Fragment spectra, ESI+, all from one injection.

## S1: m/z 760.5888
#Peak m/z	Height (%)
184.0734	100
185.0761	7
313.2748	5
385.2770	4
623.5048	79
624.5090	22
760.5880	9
[M+H]+ of PC 34:1, C42H82NO8P (rule-based lipid annotation). tR 673 s.
Peak formulas, by exact mass: 760.5880 C42H83NO8P+ (precursor); 623.5048 C41H67O4+; 313.2748 C19H37O3+

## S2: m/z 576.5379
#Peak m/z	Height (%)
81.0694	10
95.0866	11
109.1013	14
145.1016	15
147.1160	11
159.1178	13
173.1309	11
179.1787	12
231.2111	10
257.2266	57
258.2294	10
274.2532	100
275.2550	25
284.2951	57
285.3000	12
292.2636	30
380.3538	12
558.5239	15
C37H70NO3+; most likely C37H69NO3 as [M+H]+. No structure assigned. Estimated probability 0.97. tR 688 s.
Peak formulas, by exact mass: 558.5239 C37H68NO2+ (H2O lost); 380.3538 C24H46NO2+; 292.2636 C19H34NO+; 284.2951 C18H38NO+; 274.2532 C19H32N+; 257.2266 C19H29+; 231.2111 C17H27+; 179.1787 C13H23+; 147.1160 C11H15+; 145.1016 C11H13+; 109.1013 C8H13+; 81.0694 C6H9+

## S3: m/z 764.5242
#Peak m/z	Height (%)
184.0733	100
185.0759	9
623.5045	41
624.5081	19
Composition C43H75NO8P+; not identified further. Estimated probability 0.99. tR 699 s.
Peak formulas, by exact mass: 623.5045 C41H67O4+

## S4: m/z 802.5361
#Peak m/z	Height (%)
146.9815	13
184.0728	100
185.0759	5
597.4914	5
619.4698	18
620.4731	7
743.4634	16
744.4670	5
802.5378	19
Composition C44H78NNaO8P+; not identified further. Estimated probability 0.94. tR 701 s.
Peak formulas, by exact mass: 802.5378 C44H78NNaO8P+ (precursor); 743.4634 C41H69NaO8P+ (C3H9N lost); 146.9815 C2H5NaO4P+

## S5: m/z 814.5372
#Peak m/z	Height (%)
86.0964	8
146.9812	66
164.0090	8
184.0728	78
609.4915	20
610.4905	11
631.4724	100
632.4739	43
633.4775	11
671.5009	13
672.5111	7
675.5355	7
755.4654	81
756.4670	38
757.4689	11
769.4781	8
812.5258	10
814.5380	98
C45H78NNaO8P+; most likely C45H78NO8P as [M+Na]+. No structure assigned. Estimated probability 0.94. tR 703 s.
Peak formulas, by exact mass: 814.5380 C45H78NNaO8P+ (precursor); 769.4781 C43H71NaO8P+ (C2H7N lost); 631.4724 C42H63O4+; 610.4905 C34H70NNaO4P+; 164.0090 C2H8NNaO4P+; 146.9812 C2H5NaO4P+; 86.0964 C5H12N+

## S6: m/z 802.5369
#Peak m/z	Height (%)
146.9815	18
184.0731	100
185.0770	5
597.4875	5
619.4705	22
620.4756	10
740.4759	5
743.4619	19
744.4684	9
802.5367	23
Composition C44H78NNaO8P+; not identified further. Estimated probability 0.94. tR 703 s.
Peak formulas, by exact mass: 802.5367 C44H78NNaO8P+ (precursor); 743.4619 C41H69NaO8P+ (C3H9N lost); 146.9815 C2H5NaO4P+

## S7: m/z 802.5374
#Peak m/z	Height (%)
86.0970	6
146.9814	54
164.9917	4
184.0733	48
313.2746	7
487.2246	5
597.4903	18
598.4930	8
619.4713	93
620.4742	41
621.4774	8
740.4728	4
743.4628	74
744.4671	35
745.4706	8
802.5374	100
C44H78NNaO8P+; most likely C44H78NO8P as [M+Na]+. No structure assigned. Likely class: Glycerophospholipids. Estimated probability 0.93. tR 713 s.
Peak formulas, by exact mass: 802.5374 C44H78NNaO8P+ (precursor); 743.4628 C41H69NaO8P+ (C3H9N lost); 313.2746 C19H37O3+; 164.9917 C2H7NaO5P+; 146.9814 C2H5NaO4P+; 86.0970 C5H12N+

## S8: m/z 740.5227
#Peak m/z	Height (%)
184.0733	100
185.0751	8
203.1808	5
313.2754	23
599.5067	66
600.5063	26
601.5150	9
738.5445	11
Composition C41H75NO8P+; not identified further. Likely class: Glycerophospholipids. Another ion of the same compound would help confirm this. Estimated probability 0.96. tR 722 s.
Peak formulas, by exact mass: 313.2754 C22H35N+•

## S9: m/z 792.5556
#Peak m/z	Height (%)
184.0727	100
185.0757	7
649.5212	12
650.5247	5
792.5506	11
Composition C45H79NO8P+; not identified further. Likely class: Glycerophospholipids. Estimated probability 0.96. tR 731 s.
Peak formulas, by exact mass: 792.5506 C45H79NO8P+ (precursor); 649.5212 C43H69O4+

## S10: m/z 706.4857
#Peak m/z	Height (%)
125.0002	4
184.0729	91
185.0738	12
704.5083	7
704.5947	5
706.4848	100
ether phosphatidylcholine; PC O-32:7; C40H68NO7P; [M+H]+. tR 740 s.
Peak formulas, by exact mass: 706.4848 C40H69NO7P+ (precursor); 125.0002 C2H6O4P+

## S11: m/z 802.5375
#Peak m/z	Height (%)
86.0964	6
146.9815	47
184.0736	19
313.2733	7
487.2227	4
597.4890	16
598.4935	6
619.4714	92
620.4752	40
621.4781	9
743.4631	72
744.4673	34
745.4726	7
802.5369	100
C44H78NNaO8P+; most likely C44H78NO8P as [M+Na]+. No structure assigned. Likely class: Glycerophospholipids. Estimated probability 0.94. tR 746 s.
Peak formulas, by exact mass: 802.5369 C44H78NNaO8P+ (precursor); 743.4631 C41H69NaO8P+ (C3H9N lost); 597.4890 C39H65O4+; 487.2227 C25H37NaO6P+; 313.2733 C19H37O3+; 146.9815 C2H5NaO4P+; 86.0964 C5H12N+

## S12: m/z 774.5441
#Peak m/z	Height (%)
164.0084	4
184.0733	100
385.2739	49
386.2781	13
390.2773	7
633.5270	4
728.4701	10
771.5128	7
Composition C45H77NO7P+; not identified further. Likely class: Glycerophospholipids. Estimated probability 1.00. tR 754 s.
Peak formulas, by exact mass: 385.2739 C25H37O3+

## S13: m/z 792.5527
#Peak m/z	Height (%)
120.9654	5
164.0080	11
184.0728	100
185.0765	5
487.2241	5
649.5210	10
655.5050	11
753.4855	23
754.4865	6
Level 4: C45H79NO8P+. tR 756 s.
Peak formulas, by exact mass: 655.5050 C38H72O6P+; 649.5210 C43H69O4+

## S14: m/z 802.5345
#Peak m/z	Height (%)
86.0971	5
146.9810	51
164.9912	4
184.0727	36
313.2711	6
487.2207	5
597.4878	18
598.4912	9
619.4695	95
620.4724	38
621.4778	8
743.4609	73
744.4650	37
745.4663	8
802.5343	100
C44H78NNaO8P+; most likely C44H78NO8P as [M+Na]+. No structure assigned. Estimated probability 0.94. tR 776 s.
Peak formulas, by exact mass: 802.5343 C44H78NNaO8P+ (precursor); 743.4609 C41H69NaO8P+ (C3H9N lost); 487.2207 C25H37NaO6P+; 164.9912 C2H7NaO5P+; 146.9810 C2H5NaO4P+; 86.0971 C5H12N+

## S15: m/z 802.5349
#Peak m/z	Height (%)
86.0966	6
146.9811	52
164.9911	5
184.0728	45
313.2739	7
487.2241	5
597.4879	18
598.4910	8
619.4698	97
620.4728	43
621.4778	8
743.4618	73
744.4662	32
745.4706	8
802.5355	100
[M+Na]+ of PC 36:5, C44H78NO8P. Estimated probability 0.97. tR 778 s.
Peak formulas, by exact mass: 802.5355 C44H78NNaO8P+ (precursor); 743.4618 C41H69NaO8P+ (C3H9N lost); 597.4879 C39H65O4+; 313.2739 C19H37O3+; 146.9811 C2H5NaO4P+; 86.0966 C5H12N+

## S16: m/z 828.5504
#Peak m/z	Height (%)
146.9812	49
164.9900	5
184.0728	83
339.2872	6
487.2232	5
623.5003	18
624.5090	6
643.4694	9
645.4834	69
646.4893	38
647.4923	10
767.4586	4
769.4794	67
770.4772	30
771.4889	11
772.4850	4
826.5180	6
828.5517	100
Composition C46H80NNaO8P+; not identified further. Estimated probability 0.98. tR 782 s.
Peak formulas, by exact mass: 828.5517 C46H80NNaO8P+ (precursor); 772.4850 C42H72NNaO8P+ (C4H8 lost); 769.4794 C43H71NaO8P+ (C3H9N lost); 487.2232 C25H37NaO6P+; 339.2872 C19H40NaO3+; 146.9812 C2H5NaO4P+

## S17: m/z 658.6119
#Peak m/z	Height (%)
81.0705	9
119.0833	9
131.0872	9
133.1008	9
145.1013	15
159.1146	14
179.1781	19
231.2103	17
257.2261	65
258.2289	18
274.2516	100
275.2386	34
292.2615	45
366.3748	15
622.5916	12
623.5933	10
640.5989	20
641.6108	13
C43H80NO3+; most likely C43H79NO3 as [M+H]+. No structure assigned. Estimated probability 0.94. tR 783 s.
Peak formulas, by exact mass: 641.6108 C43H79NO2+•; 640.5989 C43H78NO2+ (H2O lost); 622.5916 C43H76NO+ (2 H2O lost); 274.2516 C19H32N+; 257.2261 C19H29+; 231.2103 C17H27+; 145.1013 C11H13+; 133.1008 C10H13+; 81.0705 C6H9+

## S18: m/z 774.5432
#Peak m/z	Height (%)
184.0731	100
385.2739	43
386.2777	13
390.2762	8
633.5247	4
Composition C45H77NO7P+; not identified further. Estimated probability 1.00. tR 787 s.
Peak formulas, by exact mass: 633.5247 C43H69O3+; 390.2762 C20H41NO4P+; 385.2739 C25H37O3+

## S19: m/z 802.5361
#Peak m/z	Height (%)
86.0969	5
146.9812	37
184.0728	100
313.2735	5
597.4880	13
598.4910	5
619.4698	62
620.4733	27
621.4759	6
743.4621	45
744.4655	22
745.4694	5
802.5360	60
Composition C44H78NNaO8P+; not identified further. Estimated probability 0.94. tR 789 s.
Peak formulas, by exact mass: 802.5360 C44H78NNaO8P+ (precursor); 743.4621 C41H69NaO8P+ (C3H9N lost); 597.4880 C39H65O4+; 313.2735 C19H37O3+; 146.9812 C2H5NaO4P+; 86.0969 C5H12N+

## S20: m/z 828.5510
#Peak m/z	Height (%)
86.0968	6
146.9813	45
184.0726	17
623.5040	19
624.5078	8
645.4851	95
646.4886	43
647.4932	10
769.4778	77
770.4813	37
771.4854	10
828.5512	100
Composition C46H80NNaO8P+; not identified further. Estimated probability 0.98. tR 790 s.
Peak formulas, by exact mass: 828.5512 C46H80NNaO8P+ (precursor); 769.4778 C43H71NaO8P+ (C3H9N lost); 623.5040 C41H67O4+; 146.9813 C2H5NaO4P+; 86.0968 C5H12N+

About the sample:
Source given for the study: food metagenome
Mass spectrometer: maXis
Sample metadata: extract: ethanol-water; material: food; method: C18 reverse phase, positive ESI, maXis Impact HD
Study: GFOP - Food - Plate1-26;28
